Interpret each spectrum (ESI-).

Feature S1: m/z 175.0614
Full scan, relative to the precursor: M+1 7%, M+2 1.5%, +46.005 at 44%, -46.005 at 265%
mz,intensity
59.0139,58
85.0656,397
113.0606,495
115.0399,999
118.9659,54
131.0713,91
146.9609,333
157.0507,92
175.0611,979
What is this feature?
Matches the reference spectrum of 2-Isopropylmalic acid. Formula C7H12O5, ion [M-H]-, structure CC(C)C(O)(CC(=O)O)C(=O)O. (Lipids and lipid-like molecules / Fatty Acyls). RT = 278 s CE 30.
Assigned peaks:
59.0139 = C2H3O2- acetate or sugar cross-ring ion
85.0656 = C5H9O- loss of C2H2O4
113.0606 = C6H9O2- loss of CH2O3
115.0399 = C5H7O3- loss of C2H4O2
131.0713 = C6H11O3- loss of CO2
157.0507 = C7H9O4- loss of H2O
175.0611 = C7H11O5- precursor

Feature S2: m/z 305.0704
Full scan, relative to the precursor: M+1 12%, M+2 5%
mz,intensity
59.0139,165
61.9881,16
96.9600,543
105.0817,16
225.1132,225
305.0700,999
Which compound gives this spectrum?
Likely formula C12H18O7S ([M-H]-, ion C12H17O7S-). Confidence 1.00. RT = 298 s CE 30.
Assigned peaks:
59.0139 = C2H3O2-
96.9600 = HO4S-
225.1132 = C12H17O4- loss of SO3
305.0700 = C12H17O7S- precursor
Chance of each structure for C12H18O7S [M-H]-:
Sulfo jasmonate, O=C(O)CC1CCC(=O)C1CC=CCCOS(=O)(=O)O 30%
CC(C=CCC1C(=O)CCC1CC(=O)O)OS(=O)(=O)O 7%
not listed 63%

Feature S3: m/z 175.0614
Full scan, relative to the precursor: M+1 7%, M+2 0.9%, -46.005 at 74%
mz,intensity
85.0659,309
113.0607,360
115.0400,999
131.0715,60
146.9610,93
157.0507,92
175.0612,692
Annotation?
[M-H]- of 2-Isopropylmalic acid (C7H12O5); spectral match. CC(C)C(O)(CC(=O)O)C(=O)O. RT = 309 s CE 30.
Assigned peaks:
85.0659 = C5H9O- loss of C2H2O4
113.0607 = C6H9O2- loss of CH2O3
115.0400 = C5H7O3- loss of C2H4O2
131.0715 = C6H11O3- loss of CO2
157.0507 = C7H9O4- loss of H2O
175.0612 = C7H11O5- precursor

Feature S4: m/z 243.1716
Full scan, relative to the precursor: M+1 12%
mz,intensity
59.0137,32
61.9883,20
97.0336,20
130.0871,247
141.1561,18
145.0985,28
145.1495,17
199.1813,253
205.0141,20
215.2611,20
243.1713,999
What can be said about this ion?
Ion formula C12H23N2O3-; adduct and structure open. Confidence 1.00. RT = 317 s CE 30.
Assigned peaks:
59.0137 = C2H3O2- loss of C10H20N2O
130.0871 = C6H12NO2- loss of C6H11NO
145.0985 = C6H13N2O2- loss of C6H10O
199.1813 = C11H23N2O- loss of CO2
243.1713 = C12H23N2O3- precursor

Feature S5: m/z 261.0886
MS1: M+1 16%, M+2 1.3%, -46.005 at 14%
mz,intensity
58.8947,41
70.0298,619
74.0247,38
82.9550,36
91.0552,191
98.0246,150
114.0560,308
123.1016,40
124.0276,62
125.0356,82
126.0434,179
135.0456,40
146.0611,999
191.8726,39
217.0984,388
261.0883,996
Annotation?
Ion formula C13H13N2O4-; adduct and structure open. Likely class: Carboxylic acids and derivatives. Confidence 0.99. RT = 317 s CE 30.
Assigned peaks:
70.0298 = C3H4NO- loss of C10H9NO3
91.0552 = C7H7- loss of C6H6N2O4
98.0246 = C4H4NO2- loss of C9H9NO2
114.0560 = C5H8NO2- loss of C8H5NO2
125.0356 = C5H5N2O2- loss of C8H8O2
126.0434 = C5H6N2O2-•
135.0456 = C8H7O2- loss of C5H6N2O2
146.0611 = C9H8NO- loss of C4H5NO3
217.0984 = C12H13N2O2- loss of CO2
261.0883 = C13H13N2O4- precursor

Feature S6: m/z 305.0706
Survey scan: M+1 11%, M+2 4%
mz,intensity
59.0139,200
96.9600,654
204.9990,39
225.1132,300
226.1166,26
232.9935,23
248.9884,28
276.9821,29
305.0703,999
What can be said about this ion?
Likely formula C12H18O7S ([M-H]-, ion C12H17O7S-). Confidence 0.98. RT = 329 s CE 30.
Assigned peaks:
59.0139 = C2H3O2-
96.9600 = HO4S-
225.1132 = C12H17O4- loss of SO3
305.0703 = C12H17O7S- precursor
Chance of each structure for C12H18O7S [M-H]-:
Sulfo jasmonate, O=C(O)CC1CCC(=O)C1CC=CCCOS(=O)(=O)O 12%
CC(C=CCC1C(=O)CCC1CC(=O)O)OS(=O)(=O)O 5%
not listed 83%

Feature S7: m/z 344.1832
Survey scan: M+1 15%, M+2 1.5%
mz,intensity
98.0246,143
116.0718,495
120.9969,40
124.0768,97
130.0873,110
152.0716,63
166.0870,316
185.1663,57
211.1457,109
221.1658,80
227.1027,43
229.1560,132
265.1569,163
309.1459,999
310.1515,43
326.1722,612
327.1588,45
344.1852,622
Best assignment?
Unknown. RT = 331 s CE 30.

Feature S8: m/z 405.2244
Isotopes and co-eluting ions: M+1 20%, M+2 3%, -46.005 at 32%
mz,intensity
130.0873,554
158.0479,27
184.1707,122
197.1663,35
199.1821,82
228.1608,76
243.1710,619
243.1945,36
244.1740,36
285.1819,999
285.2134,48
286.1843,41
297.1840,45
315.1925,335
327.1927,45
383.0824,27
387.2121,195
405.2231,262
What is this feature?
Best ion formula, uncertain: C18H33N2O8-. Confidence 0.82. RT = 340 s CE 30.
Assigned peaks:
130.0873 = C6H12NO2-
184.1707 = C11H22NO-
199.1821 = C11H23N2O-
228.1608 = C12H22NO3- loss of C6H11NO5
243.1710 = C12H23N2O3- loss of C6H10O5
285.1819 = C14H25N2O4- loss of C4H8O4
315.1925 = C15H27N2O5- loss of C3H6O3
327.1927 = C16H27N2O5- loss of C2H6O3
387.2121 = C18H31N2O7- loss of H2O
405.2231 = C18H33N2O8- precursor

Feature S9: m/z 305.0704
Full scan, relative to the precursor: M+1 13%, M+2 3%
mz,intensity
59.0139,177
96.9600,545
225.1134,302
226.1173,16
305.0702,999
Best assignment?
Likely formula C12H18O7S ([M-H]-, ion C12H17O7S-). Confidence 1.00. RT = 344 s CE 30.
Assigned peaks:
59.0139 = C2H3O2-
96.9600 = HO4S-
225.1134 = C12H17O4- loss of SO3
305.0702 = C12H17O7S- precursor
Chance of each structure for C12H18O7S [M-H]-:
Sulfo jasmonate, O=C(O)CC1CCC(=O)C1CC=CCCOS(=O)(=O)O 30%
CC(C=CCC1C(=O)CCC1CC(=O)O)OS(=O)(=O)O 7%
not listed 63%

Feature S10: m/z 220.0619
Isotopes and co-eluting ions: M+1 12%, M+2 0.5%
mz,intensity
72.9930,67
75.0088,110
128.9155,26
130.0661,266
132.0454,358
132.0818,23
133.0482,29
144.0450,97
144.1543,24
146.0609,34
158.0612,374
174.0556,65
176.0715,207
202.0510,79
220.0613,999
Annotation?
Level 3: related to the [M-H]- ion of Indolelactic acid, O=C(O)C(O)Cc1c[nH]c2ccccc12, with +O (+15.9949 Da). 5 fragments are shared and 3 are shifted. Formula C11H11NO4, [M-H]-. The link is tentative. RT = 346 s CE 30.
Assigned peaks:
72.9930 = C2HO3- loss of C9H9NO
75.0088 = C2H3O3- loss of C9H7NO
130.0661 = C9H8N- loss of C2H2O4
132.0454 = C8H6NO- loss of C3H4O3
144.0450 = C9H6NO- loss of C2H4O3
146.0609 = C9H8NO- loss of C2H2O3
158.0612 = C10H8NO- loss of CH2O3
174.0556 = C10H8NO2- loss of CH2O2
202.0510 = C11H8NO3- loss of H2O
220.0613 = C11H10NO4- precursor

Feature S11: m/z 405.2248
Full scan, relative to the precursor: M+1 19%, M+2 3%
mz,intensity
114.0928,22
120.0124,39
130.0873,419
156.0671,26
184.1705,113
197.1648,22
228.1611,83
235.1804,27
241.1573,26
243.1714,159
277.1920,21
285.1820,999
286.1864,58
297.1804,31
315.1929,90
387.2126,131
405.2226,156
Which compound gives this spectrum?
Likely formula C18H34N2O8 ([M-H]-, ion C18H33N2O8-). Confidence 0.78. RT = 356 s CE 30.
Assigned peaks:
130.0873 = C6H12NO2-
184.1705 = C11H22NO-
228.1611 = C12H22NO3- loss of C6H11NO5
243.1714 = C12H23N2O3- loss of C6H10O5
285.1820 = C14H25N2O4- loss of C4H8O4
315.1929 = C15H27N2O5- loss of C3H6O3
387.2126 = C18H31N2O7- loss of H2O
405.2226 = C18H33N2O8- precursor

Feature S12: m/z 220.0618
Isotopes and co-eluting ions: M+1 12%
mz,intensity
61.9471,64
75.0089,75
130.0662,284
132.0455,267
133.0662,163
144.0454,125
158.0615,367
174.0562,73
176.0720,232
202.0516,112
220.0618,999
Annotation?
Ion formula C11H10NO4-; adduct and structure open. Likely class: Indoles and derivatives. Confidence 1.00. RT = 362 s CE 30.
Assigned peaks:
75.0089 = C2H3O3- loss of C9H7NO
130.0662 = C9H8N- loss of C2H2O4
132.0455 = C8H6NO- loss of C3H4O3
133.0662 = C9H9O- loss of C2HNO3
144.0454 = C9H6NO- loss of C2H4O3
158.0615 = C10H8NO- loss of CH2O3
174.0562 = C10H8NO2- loss of CH2O2
176.0720 = C10H10NO2- loss of CO2
202.0516 = C11H8NO3- loss of H2O
220.0618 = C11H10NO4- precursor

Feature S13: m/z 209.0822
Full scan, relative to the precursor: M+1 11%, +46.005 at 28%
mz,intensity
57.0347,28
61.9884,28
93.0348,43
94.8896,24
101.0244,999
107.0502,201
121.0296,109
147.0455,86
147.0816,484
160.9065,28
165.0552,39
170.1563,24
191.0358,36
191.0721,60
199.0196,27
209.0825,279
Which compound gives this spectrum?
Ion formula C11H13O4-; adduct and structure open. Confidence 1.00. RT = 367 s CE 30.
Assigned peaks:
93.0348 = C6H5O- loss of C5H8O3
101.0244 = C4H5O3- loss of C7H8O
107.0502 = C7H7O- loss of C4H6O3
121.0296 = C7H5O2- loss of C4H8O2
147.0455 = C9H7O2- loss of C2H6O2
147.0816 = C10H11O- loss of CH2O3
191.0721 = C11H11O3- loss of H2O
209.0825 = C11H13O4- precursor

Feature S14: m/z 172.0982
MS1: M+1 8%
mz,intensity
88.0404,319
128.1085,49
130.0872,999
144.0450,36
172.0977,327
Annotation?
Likely formula C8H15NO3 ([M-H]-, ion C8H14NO3-). Likely class: Carboxylic acids and derivatives. Confidence 0.97. RT = 376 s CE 30.
Assigned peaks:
88.0404 = C3H6NO2- loss of C5H8O
128.1085 = C7H14NO- loss of CO2
130.0872 = C6H12NO2- loss of C2H2O
172.0977 = C8H14NO3- precursor
Chance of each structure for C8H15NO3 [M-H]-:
N-acetyl-l-leucine, CC(=O)NC(CC(C)C)C(=O)O 43%
N-Acetyl-allo-isoleucine, CCC(C)C(NC(C)=O)C(=O)O 8%
not listed 49%

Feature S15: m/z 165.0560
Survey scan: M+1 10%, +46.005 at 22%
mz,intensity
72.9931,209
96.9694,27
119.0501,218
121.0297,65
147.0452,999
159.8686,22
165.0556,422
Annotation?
Ion formula C9H9O3-; adduct and structure open. Confidence 1.00. RT = 406 s CE 30.
Assigned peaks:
72.9931 = C2HO3- loss of C7H8
119.0501 = C8H7O- loss of CH2O2
121.0297 = C7H5O2- loss of C2H4O
147.0452 = C9H7O2- loss of H2O
165.0556 = C9H9O3- precursor

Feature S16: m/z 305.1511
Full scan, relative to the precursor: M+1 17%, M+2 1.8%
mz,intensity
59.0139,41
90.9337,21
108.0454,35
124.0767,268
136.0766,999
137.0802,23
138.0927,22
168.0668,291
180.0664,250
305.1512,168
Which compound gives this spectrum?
Ion formula C16H21N2O4-; adduct and structure open. Confidence 0.91. RT = 438 s CE 30.
Assigned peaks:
59.0139 = C2H3O2-
124.0767 = C7H10NO- loss of C9H11NO3
136.0766 = C8H10NO- loss of C8H11NO3
168.0668 = C8H10NO3- loss of C8H11NO
180.0664 = C9H10NO3- loss of C7H11NO
305.1512 = C16H21N2O4- precursor

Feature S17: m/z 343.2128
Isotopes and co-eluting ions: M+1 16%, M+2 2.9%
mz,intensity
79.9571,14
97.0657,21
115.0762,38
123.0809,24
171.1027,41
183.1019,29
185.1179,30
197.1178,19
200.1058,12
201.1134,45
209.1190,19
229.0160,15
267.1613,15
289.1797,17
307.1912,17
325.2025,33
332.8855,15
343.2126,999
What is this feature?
Ion formula C18H31O6-; adduct and structure open. Confidence 1.00. RT = 504 s CE 30.
Assigned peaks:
97.0657 = C6H9O-
115.0762 = C6H11O2-
123.0809 = C8H11O-
171.1027 = C9H15O3- loss of C9H16O3
183.1019 = C10H15O3- loss of C8H16O3
185.1179 = C10H17O3- loss of C8H14O3
197.1178 = C11H17O3- loss of C7H14O3
201.1134 = C10H17O4- loss of C8H14O2
209.1190 = C12H17O3- loss of C6H14O3
289.1797 = C18H25O3- loss of 3 H2O
307.1912 = C18H27O4- loss of 2 H2O
325.2025 = C18H29O5- loss of H2O
343.2126 = C18H31O6- precursor

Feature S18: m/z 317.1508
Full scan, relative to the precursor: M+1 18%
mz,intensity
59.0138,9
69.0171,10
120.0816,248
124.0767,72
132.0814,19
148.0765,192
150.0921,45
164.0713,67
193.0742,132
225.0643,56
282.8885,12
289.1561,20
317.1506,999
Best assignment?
Likely formula C17H22N2O4 ([M-H]-, ion C17H21N2O4-). Confidence 0.74. RT = 537 s CE 30.
Assigned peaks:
120.0816 = C8H10N- loss of C9H11NO4
124.0767 = C7H10NO- loss of C10H11NO3
132.0814 = C9H10N- loss of C8H11NO4
148.0765 = C9H10NO- loss of C8H11NO3
150.0921 = C9H12NO- loss of C8H9NO3
164.0713 = C9H10NO2- loss of C8H11NO2
193.0742 = C10H11NO3-•
289.1561 = C16H21N2O3- loss of CO
317.1506 = C17H21N2O4- precursor

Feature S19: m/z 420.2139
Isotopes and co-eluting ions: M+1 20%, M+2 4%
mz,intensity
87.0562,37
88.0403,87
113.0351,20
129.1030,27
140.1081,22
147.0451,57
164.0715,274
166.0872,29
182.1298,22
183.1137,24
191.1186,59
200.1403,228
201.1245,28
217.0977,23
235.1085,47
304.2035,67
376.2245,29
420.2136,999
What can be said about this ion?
Likely formula C21H31N3O6 ([M-H]-, ion C21H30N3O6-). Confidence 0.99. RT = 583 s CE 30.
Assigned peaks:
87.0562 = C3H7N2O-
88.0403 = C3H6NO2-
113.0351 = C4H5N2O2-
129.1030 = C6H13N2O-
140.1081 = C8H14NO-
147.0451 = C9H7O2-
164.0715 = C9H10NO2-
166.0872 = C9H12NO2-
182.1298 = C9H16N3O-
183.1137 = C9H15N2O2-
191.1186 = C11H15N2O-
200.1403 = C9H18N3O2-
201.1245 = C9H17N2O3-
217.0977 = C12H13N2O2-
235.1085 = C12H15N2O3- loss of C9H15NO3
304.2035 = C17H26N3O2- loss of C4H4O4
376.2245 = C20H30N3O4- loss of CO2
420.2136 = C21H30N3O6- precursor
Chance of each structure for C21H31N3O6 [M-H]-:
CC(C)CC(NC(=O)C(C)O)C(=O)NC(C)C(=O)NC(Cc1ccccc1)C(=O)O (in silico) 8%
CCC(C)C(NC(=O)C(C)O)C(=O)NC(C)C(=O)NC(Cc1ccccc1)C(=O)O (in silico) 4%
not listed 88%

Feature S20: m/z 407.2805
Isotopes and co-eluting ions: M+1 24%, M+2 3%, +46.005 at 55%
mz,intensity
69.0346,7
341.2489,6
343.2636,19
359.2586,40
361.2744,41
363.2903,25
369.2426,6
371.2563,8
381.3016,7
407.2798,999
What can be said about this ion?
Ion formula C24H39O5-; adduct and structure open. Likely class: Steroids and steroid derivatives. Confidence 1.00. RT = 591 s CE 30.
Assigned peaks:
69.0346 = C4H5O-
341.2489 = C23H33O2- loss of CH6O3
343.2636 = C23H35O2- loss of CH2O2 + H2O
359.2586 = C23H35O3- loss of CH4O2
361.2744 = C23H37O3- loss of CH2O2
363.2903 = C23H39O3- loss of CO2
407.2798 = C24H39O5- precursor

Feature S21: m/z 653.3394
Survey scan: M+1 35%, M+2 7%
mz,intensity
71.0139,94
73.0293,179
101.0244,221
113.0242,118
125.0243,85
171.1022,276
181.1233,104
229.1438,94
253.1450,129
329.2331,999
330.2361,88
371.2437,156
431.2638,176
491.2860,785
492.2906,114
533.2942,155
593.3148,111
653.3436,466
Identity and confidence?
Ion formula C30H53O15-; adduct and structure open. Confidence 0.98. RT = 591 s CE 30.
Assigned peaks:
71.0139 = C3H3O2-
73.0293 = C3H5O2-
101.0244 = C4H5O3-
113.0242 = C5H5O3-
125.0243 = C6H5O3-
171.1022 = C9H15O3-
181.1233 = C11H17O2-
229.1438 = C12H21O4-
253.1450 = C14H21O4-
329.2331 = C18H33O5-
371.2437 = C20H35O6-
431.2638 = C22H39O8-
491.2860 = C24H43O10- loss of C6H10O5
653.3436 = C30H53O15- precursor

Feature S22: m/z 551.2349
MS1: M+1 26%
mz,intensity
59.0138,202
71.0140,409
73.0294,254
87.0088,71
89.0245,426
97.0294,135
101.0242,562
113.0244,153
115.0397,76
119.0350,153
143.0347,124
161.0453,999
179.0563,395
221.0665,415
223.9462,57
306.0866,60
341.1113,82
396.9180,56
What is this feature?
Likely formula C23H38O12 ([M+HCOO]-, ion C24H39O14-). Confidence 0.86. RT = 597 s CE 30.
Assigned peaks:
59.0138 = C2H3O2-
71.0140 = C3H3O2-
73.0294 = C3H5O2-
87.0088 = C3H3O3-
89.0245 = C3H5O3-
97.0294 = C5H5O2-
101.0242 = C4H5O3-
113.0244 = C5H5O3-
115.0397 = C5H7O3-
119.0350 = C4H7O4-
143.0347 = C6H7O4-
161.0453 = C6H9O5-
179.0563 = C6H11O6-
221.0665 = C8H13O7-

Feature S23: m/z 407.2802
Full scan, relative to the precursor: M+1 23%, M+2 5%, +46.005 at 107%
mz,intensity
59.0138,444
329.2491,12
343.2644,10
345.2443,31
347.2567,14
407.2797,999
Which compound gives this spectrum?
Ion formula C24H39O5-; adduct and structure open. Likely class: Steroids and steroid derivatives. Confidence 1.00. RT = 661 s CE 30.
Assigned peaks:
59.0138 = C2H3O2-
345.2443 = C22H33O3- loss of C2H6O2
407.2797 = C24H39O5- precursor

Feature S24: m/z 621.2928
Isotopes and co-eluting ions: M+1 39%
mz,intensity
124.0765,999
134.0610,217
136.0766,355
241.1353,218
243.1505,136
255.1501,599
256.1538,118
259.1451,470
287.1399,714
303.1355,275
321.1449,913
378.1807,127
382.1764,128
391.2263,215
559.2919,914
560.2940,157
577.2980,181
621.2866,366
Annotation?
Likely formula C33H42N4O8 ([M-H]-, ion C33H41N4O8-). Likely class: Tetrapyrroles and derivatives. Confidence 0.98. RT = 674 s CE 30.
Assigned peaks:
124.0765 = C7H10NO-
134.0610 = C8H8NO-
136.0766 = C8H10NO-
241.1353 = C15H17N2O-
243.1505 = C15H19N2O-
255.1501 = C16H19N2O-
259.1451 = C15H19N2O2-
287.1399 = C16H19N2O3-
303.1355 = C16H19N2O4-
321.1449 = C16H21N2O5-
378.1807 = C22H24N3O3-
382.1764 = C21H24N3O4-
559.2919 = C32H39N4O5- loss of CH2O3
621.2866 = C33H41N4O8- precursor

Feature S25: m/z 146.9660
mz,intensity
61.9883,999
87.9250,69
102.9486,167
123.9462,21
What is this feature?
No annotation. RT = 692 s CE 30.

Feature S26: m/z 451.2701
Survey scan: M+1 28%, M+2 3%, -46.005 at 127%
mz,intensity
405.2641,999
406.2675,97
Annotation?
Ion formula C25H39O7-; adduct and structure open. Likely class: Steroids and steroid derivatives. Confidence 1.00. RT = 706 s CE 30.
Assigned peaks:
405.2641 = C24H37O5- loss of CH2O2

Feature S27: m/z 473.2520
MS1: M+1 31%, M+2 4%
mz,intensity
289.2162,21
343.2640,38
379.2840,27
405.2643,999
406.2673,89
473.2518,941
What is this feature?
Ion formula C25H38NaO7-; adduct and structure open. This ion alone may not settle the call. Confidence 0.98. RT = 707 s CE 30.
Assigned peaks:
405.2643 = C24H37O5- loss of CHNaO2
473.2518 = C25H38NaO7- precursor

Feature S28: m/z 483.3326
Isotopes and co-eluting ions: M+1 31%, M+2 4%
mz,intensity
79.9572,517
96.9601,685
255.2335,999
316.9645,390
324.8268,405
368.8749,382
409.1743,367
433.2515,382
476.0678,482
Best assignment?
Unknown. RT = 711 s CE 30.

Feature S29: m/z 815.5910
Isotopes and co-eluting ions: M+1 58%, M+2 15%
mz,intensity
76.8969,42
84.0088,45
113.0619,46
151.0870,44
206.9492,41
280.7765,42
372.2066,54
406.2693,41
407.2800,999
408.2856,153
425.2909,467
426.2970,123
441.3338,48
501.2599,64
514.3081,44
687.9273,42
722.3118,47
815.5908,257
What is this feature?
Unassigned. RT = 721 s CE 30.

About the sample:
Mass spectrometer: Thermo Scientific Q Exactive Plus
Repository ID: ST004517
